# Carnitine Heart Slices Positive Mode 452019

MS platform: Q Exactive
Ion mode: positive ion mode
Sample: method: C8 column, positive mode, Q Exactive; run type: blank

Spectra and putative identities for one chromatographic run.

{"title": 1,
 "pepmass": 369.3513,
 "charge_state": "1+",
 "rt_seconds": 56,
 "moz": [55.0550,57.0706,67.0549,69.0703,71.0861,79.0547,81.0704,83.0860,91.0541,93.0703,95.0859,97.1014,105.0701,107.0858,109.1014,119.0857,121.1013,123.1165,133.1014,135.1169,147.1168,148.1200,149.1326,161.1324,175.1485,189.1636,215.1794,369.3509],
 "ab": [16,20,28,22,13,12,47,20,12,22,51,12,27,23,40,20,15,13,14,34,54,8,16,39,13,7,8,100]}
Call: The ion is C27H45+. Confidence 1.00.
Peaks:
55.0550: C4H7+
57.0706: C4H9+
67.0549: C5H7+
69.0703: C5H9+
71.0861: C5H11+
79.0547: C6H7+
81.0704: C6H9+
83.0860: C6H11+
91.0541: C7H7+
93.0703: C7H9+
95.0859: C7H11+
97.1014: C7H13+
105.0701: C8H9+
107.0858: C8H11+
109.1014: C8H13+
119.0857: C9H11+
121.1013: C9H13+
123.1165: C9H15+
133.1014: C10H13+
135.1169: C10H15+
147.1168: C11H15+
149.1326: C11H17+
161.1324: C12H17+
175.1485: C13H19+
189.1636: C14H21+
215.1794: C16H23+
369.3509: C27H45+ precursor

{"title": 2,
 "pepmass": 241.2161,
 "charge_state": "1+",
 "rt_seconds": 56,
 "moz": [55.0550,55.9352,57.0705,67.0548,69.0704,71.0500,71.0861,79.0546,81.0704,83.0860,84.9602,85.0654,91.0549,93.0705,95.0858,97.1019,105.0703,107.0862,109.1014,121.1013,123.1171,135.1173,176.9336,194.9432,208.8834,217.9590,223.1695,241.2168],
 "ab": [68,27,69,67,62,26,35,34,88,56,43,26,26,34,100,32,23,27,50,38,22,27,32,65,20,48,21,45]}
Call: The ion is C15H29O2+. Confidence 1.00.
Peaks:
55.0550: C4H7+
57.0705: C4H9+
67.0548: C5H7+
69.0704: C5H9+
71.0500: C4H7O+
71.0861: C5H11+
79.0546: C6H7+
81.0704: C6H9+
83.0860: C6H11+
85.0654: C5H9O+
91.0549: C7H7+
93.0705: C7H9+
95.0858: C7H11+
97.1019: C7H13+
105.0703: C8H9+
107.0862: C8H11+
109.1014: C8H13+
121.1013: C9H13+
123.1171: C9H15+
241.2168: C15H29O2+ precursor

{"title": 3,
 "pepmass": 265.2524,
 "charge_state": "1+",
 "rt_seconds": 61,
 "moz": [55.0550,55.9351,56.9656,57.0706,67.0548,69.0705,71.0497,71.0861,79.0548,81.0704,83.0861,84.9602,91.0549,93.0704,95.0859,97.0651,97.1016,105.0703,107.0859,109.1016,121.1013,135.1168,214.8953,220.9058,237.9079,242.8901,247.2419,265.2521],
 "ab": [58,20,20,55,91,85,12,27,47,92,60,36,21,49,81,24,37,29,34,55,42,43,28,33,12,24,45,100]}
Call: The ion is C18H33O+. Class: Fatty Acyls. Confidence 1.00.
Peaks:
55.0550: C4H7+
57.0706: C4H9+
67.0548: C5H7+
69.0705: C5H9+
71.0497: C4H7O+
71.0861: C5H11+
79.0548: C6H7+
81.0704: C6H9+
83.0861: C6H11+
91.0549: C7H7+
93.0704: C7H9+
95.0859: C7H11+
97.0651: C6H9O+
97.1016: C7H13+
105.0703: C8H9+
107.0859: C8H11+
109.1016: C8H13+
121.1013: C9H13+
135.1168: C10H15+
247.2419: C18H31+
265.2521: C18H33O+ precursor

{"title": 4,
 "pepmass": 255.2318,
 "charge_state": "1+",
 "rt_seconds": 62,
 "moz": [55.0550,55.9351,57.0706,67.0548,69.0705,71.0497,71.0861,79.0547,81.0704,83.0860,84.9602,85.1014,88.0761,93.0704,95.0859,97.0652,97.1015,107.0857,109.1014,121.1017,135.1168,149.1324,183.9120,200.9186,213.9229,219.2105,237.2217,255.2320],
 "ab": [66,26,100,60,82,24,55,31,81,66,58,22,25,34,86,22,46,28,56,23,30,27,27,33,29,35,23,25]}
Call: The ion is C16H31O2+. Confidence 1.00.
Peaks:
55.0550: C4H7+
57.0706: C4H9+
67.0548: C5H7+
69.0705: C5H9+
71.0497: C4H7O+
71.0861: C5H11+
79.0547: C6H7+
81.0704: C6H9+
83.0860: C6H11+
85.1014: C6H13+
93.0704: C7H9+
95.0859: C7H11+
97.0652: C6H9O+
97.1015: C7H13+
107.0857: C8H11+
109.1014: C8H13+
121.1017: C9H13+
135.1168: C10H15+
219.2105: C16H27+
237.2217: C16H29O+
255.2320: C16H31O2+ precursor

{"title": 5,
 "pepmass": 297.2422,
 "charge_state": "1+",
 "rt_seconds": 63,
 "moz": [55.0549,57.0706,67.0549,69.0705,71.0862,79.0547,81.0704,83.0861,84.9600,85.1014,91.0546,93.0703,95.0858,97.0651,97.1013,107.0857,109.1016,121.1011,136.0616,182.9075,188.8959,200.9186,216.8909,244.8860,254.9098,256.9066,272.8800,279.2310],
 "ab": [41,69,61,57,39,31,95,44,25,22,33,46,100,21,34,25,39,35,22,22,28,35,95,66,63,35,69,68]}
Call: The ion is C18H33O3+. Confidence 0.99.
Peaks:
55.0549: C4H7+
57.0706: C4H9+
67.0549: C5H7+
69.0705: C5H9+
71.0862: C5H11+
79.0547: C6H7+
81.0704: C6H9+
83.0861: C6H11+
85.1014: C6H13+
91.0546: C7H7+
93.0703: C7H9+
95.0858: C7H11+
97.0651: C6H9O+
97.1013: C7H13+
107.0857: C8H11+
109.1016: C8H13+
121.1011: C9H13+

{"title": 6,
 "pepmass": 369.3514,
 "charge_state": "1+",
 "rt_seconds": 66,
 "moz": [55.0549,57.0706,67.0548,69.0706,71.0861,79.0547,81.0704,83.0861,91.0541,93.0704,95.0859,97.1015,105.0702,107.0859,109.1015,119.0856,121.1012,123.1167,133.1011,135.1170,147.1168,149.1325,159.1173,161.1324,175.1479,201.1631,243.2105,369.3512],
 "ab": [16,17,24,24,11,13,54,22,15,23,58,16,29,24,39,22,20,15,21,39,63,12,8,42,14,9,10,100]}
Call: The ion is C27H45+. Class: Steroids and steroid derivatives. Confidence 1.00.
Peaks:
55.0549: C4H7+
57.0706: C4H9+
67.0548: C5H7+
69.0706: C5H9+
71.0861: C5H11+
79.0547: C6H7+
81.0704: C6H9+
83.0861: C6H11+
91.0541: C7H7+
93.0704: C7H9+
95.0859: C7H11+
97.1015: C7H13+
105.0702: C8H9+
107.0859: C8H11+
109.1015: C8H13+
119.0856: C9H11+
121.1012: C9H13+
123.1167: C9H15+
133.1011: C10H13+
135.1170: C10H15+
147.1168: C11H15+
149.1325: C11H17+
159.1173: C12H15+
161.1324: C12H17+
175.1479: C13H19+
243.2105: C18H27+
369.3512: C27H45+ precursor

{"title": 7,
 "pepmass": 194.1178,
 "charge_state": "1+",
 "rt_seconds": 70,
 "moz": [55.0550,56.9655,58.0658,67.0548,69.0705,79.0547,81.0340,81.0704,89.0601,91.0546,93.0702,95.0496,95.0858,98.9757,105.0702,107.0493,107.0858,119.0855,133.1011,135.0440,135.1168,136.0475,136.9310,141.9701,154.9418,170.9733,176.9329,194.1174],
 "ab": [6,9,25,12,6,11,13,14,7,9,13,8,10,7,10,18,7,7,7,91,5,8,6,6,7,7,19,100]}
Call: The ion is C11H16NO2+. Confidence 0.98.
Peaks:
55.0550: C4H7+
58.0658: C3H8N+
67.0548: C5H7+
69.0705: C5H9+
79.0547: C6H7+
81.0340: C5H5O+
81.0704: C6H9+
91.0546: C7H7+
93.0702: C7H9+
95.0496: C6H7O+
95.0858: C7H11+
105.0702: C8H9+
107.0493: C7H7O+
107.0858: C8H11+
119.0855: C9H11+
133.1011: C10H13+
135.0440: C8H7O2+
135.1168: C10H15+
194.1174: C11H16NO2+ precursor
Structure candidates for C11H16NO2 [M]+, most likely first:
(4-carboxyphenyl)methyl-trimethylazanium, C[N+](C)(C)Cc1ccc(C(=O)O)cc1 (13%)
other (87%)

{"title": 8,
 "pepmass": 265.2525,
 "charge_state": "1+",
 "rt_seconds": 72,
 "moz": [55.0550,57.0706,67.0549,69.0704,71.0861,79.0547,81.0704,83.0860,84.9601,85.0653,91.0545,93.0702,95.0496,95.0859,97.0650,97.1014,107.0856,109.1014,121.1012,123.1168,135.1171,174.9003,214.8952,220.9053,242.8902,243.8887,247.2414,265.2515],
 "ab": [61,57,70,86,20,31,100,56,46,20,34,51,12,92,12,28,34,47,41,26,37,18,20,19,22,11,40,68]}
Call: Lipid FA 18:1 (C18H34O2, [M+H-H2O]+), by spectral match.
Peaks:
55.0550: C4H7+
57.0706: C4H9+
67.0549: C5H7+
69.0704: C5H9+
71.0861: C5H11+
79.0547: C6H7+
81.0704: C6H9+
83.0860: C6H11+
85.0653: C5H9O+
91.0545: C7H7+
93.0702: C7H9+
95.0859: C7H11+
97.0650: C6H9O+
97.1014: C7H13+
107.0856: C8H11+
109.1014: C8H13+
121.1012: C9H13+
123.1168: C9H15+
135.1171: C10H15+
265.2515: C18H33O+ precursor

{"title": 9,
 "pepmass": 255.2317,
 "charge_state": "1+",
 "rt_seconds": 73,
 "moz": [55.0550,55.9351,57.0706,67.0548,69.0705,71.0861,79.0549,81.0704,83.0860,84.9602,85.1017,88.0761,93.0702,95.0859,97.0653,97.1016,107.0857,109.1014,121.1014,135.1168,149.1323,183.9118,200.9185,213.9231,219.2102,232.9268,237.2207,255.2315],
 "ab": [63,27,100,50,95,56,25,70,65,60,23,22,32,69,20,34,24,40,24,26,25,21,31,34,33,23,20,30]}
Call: The ion is C16H31O2+. Confidence 1.00.
Peaks:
55.0550: C4H7+
57.0706: C4H9+
67.0548: C5H7+
69.0705: C5H9+
71.0861: C5H11+
79.0549: C6H7+
81.0704: C6H9+
83.0860: C6H11+
85.1017: C6H13+
93.0702: C7H9+
95.0859: C7H11+
97.0653: C6H9O+
97.1016: C7H13+
107.0857: C8H11+
109.1014: C8H13+
121.1014: C9H13+
135.1168: C10H15+
255.2315: C16H31O2+ precursor

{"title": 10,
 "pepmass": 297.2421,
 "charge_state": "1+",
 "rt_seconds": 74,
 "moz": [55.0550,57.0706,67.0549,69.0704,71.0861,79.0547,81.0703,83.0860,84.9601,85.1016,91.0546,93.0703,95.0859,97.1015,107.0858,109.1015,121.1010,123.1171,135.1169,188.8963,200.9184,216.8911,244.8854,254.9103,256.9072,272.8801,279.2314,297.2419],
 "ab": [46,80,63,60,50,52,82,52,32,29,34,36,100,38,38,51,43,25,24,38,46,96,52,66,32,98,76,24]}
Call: The ion is C18H33O3+. Confidence 0.99.
Peaks:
55.0550: C4H7+
57.0706: C4H9+
67.0549: C5H7+
69.0704: C5H9+
71.0861: C5H11+
79.0547: C6H7+
81.0703: C6H9+
83.0860: C6H11+
85.1016: C6H13+
91.0546: C7H7+
93.0703: C7H9+
95.0859: C7H11+
97.1015: C7H13+
107.0858: C8H11+
109.1015: C8H13+
121.1010: C9H13+
123.1171: C9H15+
135.1169: C10H15+
279.2314: C18H31O2+
297.2419: C18H33O3+ precursor

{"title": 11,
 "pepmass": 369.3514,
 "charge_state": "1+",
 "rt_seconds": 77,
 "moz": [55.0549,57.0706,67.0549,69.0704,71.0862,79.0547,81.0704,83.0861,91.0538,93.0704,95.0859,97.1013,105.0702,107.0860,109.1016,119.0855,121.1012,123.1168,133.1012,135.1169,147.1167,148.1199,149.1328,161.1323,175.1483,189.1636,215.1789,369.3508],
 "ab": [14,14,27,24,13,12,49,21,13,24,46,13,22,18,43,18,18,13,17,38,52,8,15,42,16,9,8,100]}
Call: The ion is C27H45+. Class: Steroids and steroid derivatives. Confidence 1.00.
Peaks:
55.0549: C4H7+
57.0706: C4H9+
67.0549: C5H7+
69.0704: C5H9+
71.0862: C5H11+
79.0547: C6H7+
81.0704: C6H9+
83.0861: C6H11+
91.0538: C7H7+
93.0704: C7H9+
95.0859: C7H11+
97.1013: C7H13+
105.0702: C8H9+
107.0860: C8H11+
109.1016: C8H13+
119.0855: C9H11+
121.1012: C9H13+
123.1168: C9H15+
133.1012: C10H13+
135.1169: C10H15+
147.1167: C11H15+
149.1328: C11H17+
161.1323: C12H17+
175.1483: C13H19+
189.1636: C14H21+
369.3508: C27H45+ precursor

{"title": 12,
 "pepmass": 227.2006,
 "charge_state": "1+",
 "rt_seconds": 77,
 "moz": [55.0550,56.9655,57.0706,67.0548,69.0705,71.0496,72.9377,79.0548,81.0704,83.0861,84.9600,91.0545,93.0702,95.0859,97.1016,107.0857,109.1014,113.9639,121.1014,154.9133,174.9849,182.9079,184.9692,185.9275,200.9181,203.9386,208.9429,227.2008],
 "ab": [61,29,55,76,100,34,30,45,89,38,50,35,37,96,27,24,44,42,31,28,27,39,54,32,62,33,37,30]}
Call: C14H27O2+; most likely C14H26O2 as [M+H]+. No structure assigned. Confidence 0.95.
Peaks:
55.0550: C4H7+
57.0706: C4H9+
67.0548: C5H7+
69.0705: C5H9+
71.0496: C4H7O+
79.0548: C6H7+
81.0704: C6H9+
83.0861: C6H11+
91.0545: C7H7+
93.0702: C7H9+
95.0859: C7H11+
97.1016: C7H13+
107.0857: C8H11+
109.1014: C8H13+
121.1014: C9H13+
227.2008: C14H27O2+ precursor

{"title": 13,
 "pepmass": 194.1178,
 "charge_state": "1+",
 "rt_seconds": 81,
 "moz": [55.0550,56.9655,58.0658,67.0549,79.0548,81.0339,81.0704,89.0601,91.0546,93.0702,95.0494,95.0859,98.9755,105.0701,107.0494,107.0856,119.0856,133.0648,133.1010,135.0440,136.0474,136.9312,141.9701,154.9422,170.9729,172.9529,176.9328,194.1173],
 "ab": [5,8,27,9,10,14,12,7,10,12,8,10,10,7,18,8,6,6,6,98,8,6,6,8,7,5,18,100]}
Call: The ion is C11H16NO2+. Confidence 0.98.
Peaks:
55.0550: C4H7+
58.0658: C3H8N+
67.0549: C5H7+
79.0548: C6H7+
81.0339: C5H5O+
81.0704: C6H9+
91.0546: C7H7+
93.0702: C7H9+
95.0494: C6H7O+
95.0859: C7H11+
105.0701: C8H9+
107.0494: C7H7O+
107.0856: C8H11+
119.0856: C9H11+
133.0648: C9H9O+
133.1010: C10H13+
135.0440: C8H7O2+
194.1173: C11H16NO2+ precursor
Structure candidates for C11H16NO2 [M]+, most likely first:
(4-carboxyphenyl)methyl-trimethylazanium, C[N+](C)(C)Cc1ccc(C(=O)O)cc1 (13%)
other (87%)

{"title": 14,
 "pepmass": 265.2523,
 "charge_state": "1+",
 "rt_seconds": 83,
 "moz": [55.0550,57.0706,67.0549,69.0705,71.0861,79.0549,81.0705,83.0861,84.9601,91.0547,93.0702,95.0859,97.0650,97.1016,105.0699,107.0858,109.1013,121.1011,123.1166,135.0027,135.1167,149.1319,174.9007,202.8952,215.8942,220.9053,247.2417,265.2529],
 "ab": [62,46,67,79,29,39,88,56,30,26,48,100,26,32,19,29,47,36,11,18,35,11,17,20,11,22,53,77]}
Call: The ion is C18H33O+. Confidence 1.00.
Peaks:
55.0550: C4H7+
57.0706: C4H9+
67.0549: C5H7+
69.0705: C5H9+
71.0861: C5H11+
79.0549: C6H7+
81.0705: C6H9+
83.0861: C6H11+
91.0547: C7H7+
93.0702: C7H9+
95.0859: C7H11+
97.0650: C6H9O+
97.1016: C7H13+
105.0699: C8H9+
107.0858: C8H11+
109.1013: C8H13+
121.1011: C9H13+
123.1166: C9H15+
135.1167: C10H15+
247.2417: C18H31+
265.2529: C18H33O+ precursor

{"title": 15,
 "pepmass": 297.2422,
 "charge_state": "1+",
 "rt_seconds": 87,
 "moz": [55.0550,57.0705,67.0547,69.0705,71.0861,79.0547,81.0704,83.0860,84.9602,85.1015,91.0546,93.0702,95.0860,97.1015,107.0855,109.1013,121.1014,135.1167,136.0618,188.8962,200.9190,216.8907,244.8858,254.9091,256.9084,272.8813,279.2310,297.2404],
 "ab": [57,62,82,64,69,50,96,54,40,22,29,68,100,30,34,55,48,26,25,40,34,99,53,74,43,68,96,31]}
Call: The ion is C18H33O3+. Confidence 0.99.
Peaks:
55.0550: C4H7+
57.0705: C4H9+
67.0547: C5H7+
69.0705: C5H9+
71.0861: C5H11+
79.0547: C6H7+
81.0704: C6H9+
83.0860: C6H11+
85.1015: C6H13+
91.0546: C7H7+
93.0702: C7H9+
95.0860: C7H11+
97.1015: C7H13+
107.0855: C8H11+
109.1013: C8H13+
121.1014: C9H13+
135.1167: C10H15+
297.2404: C18H33O3+ precursor

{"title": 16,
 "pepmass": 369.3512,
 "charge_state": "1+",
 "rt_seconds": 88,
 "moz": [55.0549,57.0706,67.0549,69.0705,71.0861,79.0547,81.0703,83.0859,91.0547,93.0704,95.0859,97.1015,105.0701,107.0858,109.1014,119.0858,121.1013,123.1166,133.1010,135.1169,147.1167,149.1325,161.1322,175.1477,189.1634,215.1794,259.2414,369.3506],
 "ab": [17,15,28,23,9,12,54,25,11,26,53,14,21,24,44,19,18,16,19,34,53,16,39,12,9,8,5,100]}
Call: The ion is C27H45+. Class: Steroids and steroid derivatives. Confidence 1.00.
Peaks:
55.0549: C4H7+
57.0706: C4H9+
67.0549: C5H7+
69.0705: C5H9+
71.0861: C5H11+
79.0547: C6H7+
81.0703: C6H9+
83.0859: C6H11+
91.0547: C7H7+
93.0704: C7H9+
95.0859: C7H11+
97.1015: C7H13+
105.0701: C8H9+
107.0858: C8H11+
109.1014: C8H13+
119.0858: C9H11+
121.1013: C9H13+
123.1166: C9H15+
133.1010: C10H13+
135.1169: C10H15+
147.1167: C11H15+
149.1325: C11H17+
161.1322: C12H17+
175.1477: C13H19+
189.1634: C14H21+
215.1794: C16H23+
369.3506: C27H45+ precursor

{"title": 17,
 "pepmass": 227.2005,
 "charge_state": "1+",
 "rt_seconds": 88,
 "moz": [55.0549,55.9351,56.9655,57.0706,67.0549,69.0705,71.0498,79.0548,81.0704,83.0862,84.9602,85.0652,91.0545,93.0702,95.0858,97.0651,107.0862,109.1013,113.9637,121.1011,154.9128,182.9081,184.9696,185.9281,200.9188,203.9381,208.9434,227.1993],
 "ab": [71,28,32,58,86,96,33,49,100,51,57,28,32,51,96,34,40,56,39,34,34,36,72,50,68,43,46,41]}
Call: C14H27O2+; most likely C14H26O2 as [M+H]+. No structure assigned. Confidence 0.95.
Peaks:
55.0549: C4H7+
57.0706: C4H9+
67.0549: C5H7+
69.0705: C5H9+
71.0498: C4H7O+
79.0548: C6H7+
81.0704: C6H9+
83.0862: C6H11+
85.0652: C5H9O+
91.0545: C7H7+
93.0702: C7H9+
95.0858: C7H11+
97.0651: C6H9O+
107.0862: C8H11+
109.1013: C8H13+
121.1011: C9H13+
227.1993: C14H27O2+ precursor

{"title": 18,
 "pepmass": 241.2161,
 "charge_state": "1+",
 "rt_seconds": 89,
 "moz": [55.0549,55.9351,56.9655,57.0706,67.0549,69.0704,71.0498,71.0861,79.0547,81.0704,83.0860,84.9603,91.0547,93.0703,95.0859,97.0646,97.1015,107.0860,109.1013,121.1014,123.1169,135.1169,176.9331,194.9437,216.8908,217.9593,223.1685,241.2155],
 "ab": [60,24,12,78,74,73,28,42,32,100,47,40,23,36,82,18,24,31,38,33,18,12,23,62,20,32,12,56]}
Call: The ion is C15H29O2+. Confidence 1.00.
Peaks:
55.0549: C4H7+
57.0706: C4H9+
67.0549: C5H7+
69.0704: C5H9+
71.0498: C4H7O+
71.0861: C5H11+
79.0547: C6H7+
81.0704: C6H9+
83.0860: C6H11+
91.0547: C7H7+
93.0703: C7H9+
95.0859: C7H11+
97.0646: C6H9O+
97.1015: C7H13+
107.0860: C8H11+
109.1013: C8H13+
121.1014: C9H13+
123.1169: C9H15+
241.2155: C15H29O2+ precursor

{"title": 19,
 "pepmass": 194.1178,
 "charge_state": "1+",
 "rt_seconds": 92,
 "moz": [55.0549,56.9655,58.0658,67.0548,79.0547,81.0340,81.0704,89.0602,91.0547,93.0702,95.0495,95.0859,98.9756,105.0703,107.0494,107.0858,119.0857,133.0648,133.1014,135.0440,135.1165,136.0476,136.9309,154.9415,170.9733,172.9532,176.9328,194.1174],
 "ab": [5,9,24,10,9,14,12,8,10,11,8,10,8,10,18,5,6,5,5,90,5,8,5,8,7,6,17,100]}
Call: The ion is C11H16NO2+. Confidence 0.98.
Peaks:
55.0549: C4H7+
58.0658: C3H8N+
67.0548: C5H7+
79.0547: C6H7+
81.0340: C5H5O+
81.0704: C6H9+
91.0547: C7H7+
93.0702: C7H9+
95.0495: C6H7O+
95.0859: C7H11+
105.0703: C8H9+
107.0494: C7H7O+
107.0858: C8H11+
119.0857: C9H11+
133.0648: C9H9O+
133.1014: C10H13+
135.0440: C8H7O2+
135.1165: C10H15+
194.1174: C11H16NO2+ precursor
Structure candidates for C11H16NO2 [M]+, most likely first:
(4-carboxyphenyl)methyl-trimethylazanium, C[N+](C)(C)Cc1ccc(C(=O)O)cc1 (13%)
other (87%)

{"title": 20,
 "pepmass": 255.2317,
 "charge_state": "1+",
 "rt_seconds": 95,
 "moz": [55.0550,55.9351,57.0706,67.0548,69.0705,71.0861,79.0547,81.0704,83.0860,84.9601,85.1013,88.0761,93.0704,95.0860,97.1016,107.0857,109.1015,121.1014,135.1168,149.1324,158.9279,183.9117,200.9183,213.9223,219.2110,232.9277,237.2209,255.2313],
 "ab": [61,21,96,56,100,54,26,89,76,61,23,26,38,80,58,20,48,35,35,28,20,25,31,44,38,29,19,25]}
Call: The ion is C16H31O2+. Confidence 1.00.
Peaks:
55.0550: C4H7+
57.0706: C4H9+
67.0548: C5H7+
69.0705: C5H9+
71.0861: C5H11+
79.0547: C6H7+
81.0704: C6H9+
83.0860: C6H11+
85.1013: C6H13+
93.0704: C7H9+
95.0860: C7H11+
97.1016: C7H13+
107.0857: C8H11+
109.1015: C8H13+
121.1014: C9H13+
135.1168: C10H15+
219.2110: C16H27+
237.2209: C16H29O+
255.2313: C16H31O2+ precursor

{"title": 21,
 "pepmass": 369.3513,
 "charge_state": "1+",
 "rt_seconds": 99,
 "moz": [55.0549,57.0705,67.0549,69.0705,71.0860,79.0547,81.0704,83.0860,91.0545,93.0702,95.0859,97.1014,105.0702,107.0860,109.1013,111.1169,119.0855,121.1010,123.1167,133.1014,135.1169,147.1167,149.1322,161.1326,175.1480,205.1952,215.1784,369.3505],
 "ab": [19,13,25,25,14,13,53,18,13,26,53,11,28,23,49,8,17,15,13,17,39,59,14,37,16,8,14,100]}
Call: The ion is C27H45+. Confidence 1.00.
Peaks:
55.0549: C4H7+
57.0705: C4H9+
67.0549: C5H7+
69.0705: C5H9+
71.0860: C5H11+
79.0547: C6H7+
81.0704: C6H9+
83.0860: C6H11+
91.0545: C7H7+
93.0702: C7H9+
95.0859: C7H11+
97.1014: C7H13+
105.0702: C8H9+
107.0860: C8H11+
109.1013: C8H13+
111.1169: C8H15+
119.0855: C9H11+
121.1010: C9H13+
123.1167: C9H15+
133.1014: C10H13+
135.1169: C10H15+
147.1167: C11H15+
149.1322: C11H17+
161.1326: C12H17+
175.1480: C13H19+
205.1952: C15H25+
369.3505: C27H45+ precursor

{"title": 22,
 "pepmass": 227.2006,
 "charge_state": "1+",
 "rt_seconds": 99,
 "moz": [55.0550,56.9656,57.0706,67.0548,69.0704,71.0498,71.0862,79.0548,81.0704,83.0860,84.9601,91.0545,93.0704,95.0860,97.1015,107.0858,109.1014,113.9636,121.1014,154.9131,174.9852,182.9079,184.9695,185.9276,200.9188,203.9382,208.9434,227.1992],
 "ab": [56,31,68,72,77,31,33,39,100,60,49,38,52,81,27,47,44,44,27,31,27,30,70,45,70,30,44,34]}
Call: C14H27O2+; most likely C14H26O2 as [M+H]+. No structure assigned. Confidence 0.94.
Peaks:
55.0550: C4H7+
57.0706: C4H9+
67.0548: C5H7+
69.0704: C5H9+
71.0498: C4H7O+
71.0862: C5H11+
79.0548: C6H7+
81.0704: C6H9+
83.0860: C6H11+
91.0545: C7H7+
93.0704: C7H9+
95.0860: C7H11+
97.1015: C7H13+
107.0858: C8H11+
109.1014: C8H13+
121.1014: C9H13+
227.1992: C14H27O2+ precursor
